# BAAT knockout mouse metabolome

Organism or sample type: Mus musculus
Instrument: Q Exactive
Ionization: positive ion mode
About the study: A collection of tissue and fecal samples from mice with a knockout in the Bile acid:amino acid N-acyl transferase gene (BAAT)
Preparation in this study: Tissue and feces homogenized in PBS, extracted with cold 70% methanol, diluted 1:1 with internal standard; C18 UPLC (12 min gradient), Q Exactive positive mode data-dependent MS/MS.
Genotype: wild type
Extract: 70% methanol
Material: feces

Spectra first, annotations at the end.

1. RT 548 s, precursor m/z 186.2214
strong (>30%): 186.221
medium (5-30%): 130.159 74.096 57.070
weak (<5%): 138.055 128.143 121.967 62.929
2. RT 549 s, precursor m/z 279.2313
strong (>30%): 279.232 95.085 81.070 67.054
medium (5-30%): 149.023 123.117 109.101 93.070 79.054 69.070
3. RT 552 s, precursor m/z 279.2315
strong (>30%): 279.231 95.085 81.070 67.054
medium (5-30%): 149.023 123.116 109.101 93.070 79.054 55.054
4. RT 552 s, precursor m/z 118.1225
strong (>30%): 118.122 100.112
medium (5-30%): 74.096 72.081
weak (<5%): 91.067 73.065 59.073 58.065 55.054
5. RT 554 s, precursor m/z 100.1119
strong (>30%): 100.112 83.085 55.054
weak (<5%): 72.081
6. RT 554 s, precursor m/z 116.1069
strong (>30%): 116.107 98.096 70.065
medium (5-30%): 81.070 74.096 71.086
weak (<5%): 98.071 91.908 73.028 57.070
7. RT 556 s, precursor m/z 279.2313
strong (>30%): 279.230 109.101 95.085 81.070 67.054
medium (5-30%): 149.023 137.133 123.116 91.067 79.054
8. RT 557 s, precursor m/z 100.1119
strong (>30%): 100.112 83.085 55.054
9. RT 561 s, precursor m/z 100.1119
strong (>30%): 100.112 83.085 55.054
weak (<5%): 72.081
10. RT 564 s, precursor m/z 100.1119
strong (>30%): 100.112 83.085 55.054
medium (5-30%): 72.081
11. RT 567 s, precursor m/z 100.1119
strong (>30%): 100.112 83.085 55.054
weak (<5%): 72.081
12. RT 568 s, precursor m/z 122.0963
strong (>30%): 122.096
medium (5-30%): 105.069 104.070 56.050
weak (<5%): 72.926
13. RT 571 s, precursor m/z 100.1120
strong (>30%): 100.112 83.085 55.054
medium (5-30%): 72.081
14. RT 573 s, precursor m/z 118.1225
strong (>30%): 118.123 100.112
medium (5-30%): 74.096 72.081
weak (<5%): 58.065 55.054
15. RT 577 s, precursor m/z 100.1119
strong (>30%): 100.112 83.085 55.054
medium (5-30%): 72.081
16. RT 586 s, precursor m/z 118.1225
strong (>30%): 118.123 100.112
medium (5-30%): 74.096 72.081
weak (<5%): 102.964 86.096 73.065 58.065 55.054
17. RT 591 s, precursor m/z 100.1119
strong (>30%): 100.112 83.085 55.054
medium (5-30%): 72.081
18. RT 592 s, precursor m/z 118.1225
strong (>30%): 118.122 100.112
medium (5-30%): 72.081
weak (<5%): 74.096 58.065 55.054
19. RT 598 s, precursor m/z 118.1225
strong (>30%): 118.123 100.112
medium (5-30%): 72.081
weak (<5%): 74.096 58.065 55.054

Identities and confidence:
1 (186.2214): Ion formula C12H28N+; adduct and structure open.
Peak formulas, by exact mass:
  57.070 C4H9+
  74.096 C4H12N+
  128.143 C8H18N+ loss of C4H10
  130.159 C8H20N+ loss of C4H8
  186.221 C12H28N+ (precursor)
2 (279.2313): Ion formula C18H31O2+; adduct and structure open. Likely class: Fatty Acyls.
Peak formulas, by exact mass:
  67.054 C5H7+
  69.070 C5H9+
  79.054 C6H7+
  81.070 C6H9+
  93.070 C7H9+
  95.085 C7H11+
  109.101 C8H13+
  123.117 C9H15+
  279.232 C18H31O2+ (precursor)
3 (279.2315): Ion formula C18H31O2+; adduct and structure open. Likely class: Fatty Acyls.
Peak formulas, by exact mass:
  55.054 C4H7+
  67.054 C5H7+
  79.054 C6H7+
  81.070 C6H9+
  93.070 C7H9+
  95.085 C7H11+
  109.101 C8H13+
  123.116 C9H15+
  279.231 C18H31O2+ (precursor)
4 (118.1225): Ion C6H16NO+, likely [M+H]+ of C6H15NO; structure open.
Peak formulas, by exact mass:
  55.054 C4H7+ loss of C2H9NO
  58.065 C3H8N+ loss of C3H8O
  72.081 C4H10N+ loss of C2H6O
  73.065 C4H9O+ loss of C2H7N
  74.096 C4H12N+ loss of C2H4O
  100.112 C6H14N+ loss of H2O
  118.122 C6H16NO+ (precursor)
Structure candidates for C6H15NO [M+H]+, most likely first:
  N,N-Diethylethanolamine, CCN(CC)CCO (0.37)
  3-(ethylamino)butan-2-ol, CCNC(C)C(C)O (0.07)
  other (0.56)
5 (100.1119): Ion formula C6H14N+; adduct and structure open. Likely class: Organonitrogen compounds.
Peak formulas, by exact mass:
  55.054 C4H7+ loss of C2H7N
  72.081 C4H10N+ loss of C2H4
  83.085 C6H11+ loss of NH3
  100.112 C6H14N+ (precursor)
6 (116.1069): Ion formula C6H14NO+; adduct and structure open.
Peak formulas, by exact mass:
  57.070 C4H9+ loss of C2H5NO
  70.065 C4H8N+ loss of C2H6O
  71.086 C5H11+ loss of CH3NO
  74.096 C4H12N+ loss of C2H2O
  81.070 C6H9+ loss of H2O + NH3
  98.096 C6H12N+ loss of H2O
  116.107 C6H14NO+ (precursor)
7 (279.2313): Ion formula C18H31O2+; adduct and structure open. Likely class: Fatty Acyls. Estimated probability 1.00.
Peak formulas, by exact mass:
  67.054 C5H7+
  79.054 C6H7+
  81.070 C6H9+
  95.085 C7H11+
  109.101 C8H13+
  123.116 C9H15+
  137.133 C10H17+
  279.230 C18H31O2+ (precursor)
8 (100.1119): Ion formula C6H14N+; adduct and structure open. Likely class: Organonitrogen compounds. Estimated probability 1.00.
Peak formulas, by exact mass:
  55.054 C4H7+ loss of C2H7N
  83.085 C6H11+ loss of NH3
  100.112 C6H14N+ (precursor)
9 (100.1119): Ion formula C6H14N+; adduct and structure open. Likely class: Organonitrogen compounds. Estimated probability 1.00.
Peak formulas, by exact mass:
  55.054 C4H7+ loss of C2H7N
  72.081 C4H10N+ loss of C2H4
  83.085 C6H11+ loss of NH3
  100.112 C6H14N+ (precursor)
10 (100.1119): Ion formula C6H14N+; adduct and structure open. Likely class: Organonitrogen compounds. Estimated probability 1.00.
Peak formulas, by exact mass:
  55.054 C4H7+ loss of C2H7N
  72.081 C4H10N+ loss of C2H4
  83.085 C6H11+ loss of NH3
  100.112 C6H14N+ (precursor)
11 (100.1119): Ion formula C6H14N+; adduct and structure open. Likely class: Organonitrogen compounds. Estimated probability 1.00.
Peak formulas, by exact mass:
  55.054 C4H7+ loss of C2H7N
  72.081 C4H10N+ loss of C2H4
  83.085 C6H11+ loss of NH3
  100.112 C6H14N+ (precursor)
12 (122.0963): Ion C8H12N+, likely [M+H]+ of C8H11N; structure open.
Peak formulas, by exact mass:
  56.050 C3H6N+ loss of C5H6
  105.069 C8H9+ loss of NH3
  122.096 C8H12N+ (precursor)
Structure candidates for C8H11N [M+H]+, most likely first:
  tricyclo[3.2.1.02,4]oct-6-en-3-amine, NC1C2C3C=CC(C3)C12 (0.22)
  tricyclo[5.1.0.02,4]oct-5-en-4-amine, NC12C=CC3CC3C1C2 (0.09)
  4-methylcyclohepta-2,4,6-trien-1-amine, CC1=CC=CC(N)C=C1 (0.07)
  Phenethylamine, NCCc1ccccc1 (0.06)
  Phenylethylamine, CC(N)c1ccccc1 (0.03)
  other (0.53)
13 (100.1120): Ion formula C6H14N+; adduct and structure open. Likely class: Organonitrogen compounds. Estimated probability 1.00.
Peak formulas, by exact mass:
  55.054 C4H7+ loss of C2H7N
  72.081 C4H10N+ loss of C2H4
  83.085 C6H11+ loss of NH3
  100.112 C6H14N+ (precursor)
14 (118.1225): Best structure, with high confidence: N,N-Diethylethanolamine, CCN(CC)CCO (C6H15NO, [M+H]+). Likely class: Organonitrogen compounds.
Peak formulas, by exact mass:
  55.054 C4H7+ loss of C2H9NO
  58.065 C3H8N+ loss of C3H8O
  72.081 C4H10N+ loss of C2H6O
  74.096 C4H12N+ loss of C2H4O
  100.112 C6H14N+ loss of H2O
  118.123 C6H16NO+ (precursor)
Structure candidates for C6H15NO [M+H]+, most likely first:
  N,N-Diethylethanolamine, CCN(CC)CCO (0.95)
  other (0.05)
15 (100.1119): Ion formula C6H14N+; adduct and structure open. Likely class: Organonitrogen compounds.
Peak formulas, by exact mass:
  55.054 C4H7+ loss of C2H7N
  72.081 C4H10N+ loss of C2H4
  83.085 C6H11+ loss of NH3
  100.112 C6H14N+ (precursor)
16 (118.1225): Best structure, with high confidence: N,N-Diethylethanolamine, CCN(CC)CCO (C6H15NO, [M+H]+). Likely class: Organonitrogen compounds.
Peak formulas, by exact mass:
  55.054 C4H7+ loss of C2H9NO
  58.065 C3H8N+ loss of C3H8O
  72.081 C4H10N+ loss of C2H6O
  73.065 C4H9O+ loss of C2H7N
  74.096 C4H12N+ loss of C2H4O
  86.096 C5H12N+ loss of CH4O
  100.112 C6H14N+ loss of H2O
  118.123 C6H16NO+ (precursor)
Structure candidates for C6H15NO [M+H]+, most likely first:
  N,N-Diethylethanolamine, CCN(CC)CCO (0.96)
  other (0.04)
17 (100.1119): Ion formula C6H14N+; adduct and structure open. Estimated probability 1.00.
Peak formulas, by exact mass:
  55.054 C4H7+ loss of C2H7N
  72.081 C4H10N+ loss of C2H4
  83.085 C6H11+ loss of NH3
  100.112 C6H14N+ (precursor)
18 (118.1225): Best structure, with high confidence: N,N-Diethylethanolamine, CCN(CC)CCO (C6H15NO, [M+H]+). Likely class: Organonitrogen compounds. Estimated probability 0.95.
Peak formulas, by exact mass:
  55.054 C4H7+ loss of C2H9NO
  58.065 C3H8N+ loss of C3H8O
  72.081 C4H10N+ loss of C2H6O
  74.096 C4H12N+ loss of C2H4O
  100.112 C6H14N+ loss of H2O
  118.122 C6H16NO+ (precursor)
Structure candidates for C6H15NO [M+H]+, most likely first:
  N,N-Diethylethanolamine, CCN(CC)CCO (0.95)
  other (0.05)
19 (118.1225): Best structure, with high confidence: N,N-Diethylethanolamine, CCN(CC)CCO (C6H15NO, [M+H]+). Likely class: Organonitrogen compounds.
Peak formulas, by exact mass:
  55.054 C4H7+ loss of C2H9NO
  58.065 C3H8N+ loss of C3H8O
  72.081 C4H10N+ loss of C2H6O
  74.096 C4H12N+ loss of C2H4O
  100.112 C6H14N+ loss of H2O
  118.123 C6H16NO+ (precursor)
Structure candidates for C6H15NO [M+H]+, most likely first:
  N,N-Diethylethanolamine, CCN(CC)CCO (0.95)
  other (0.05)
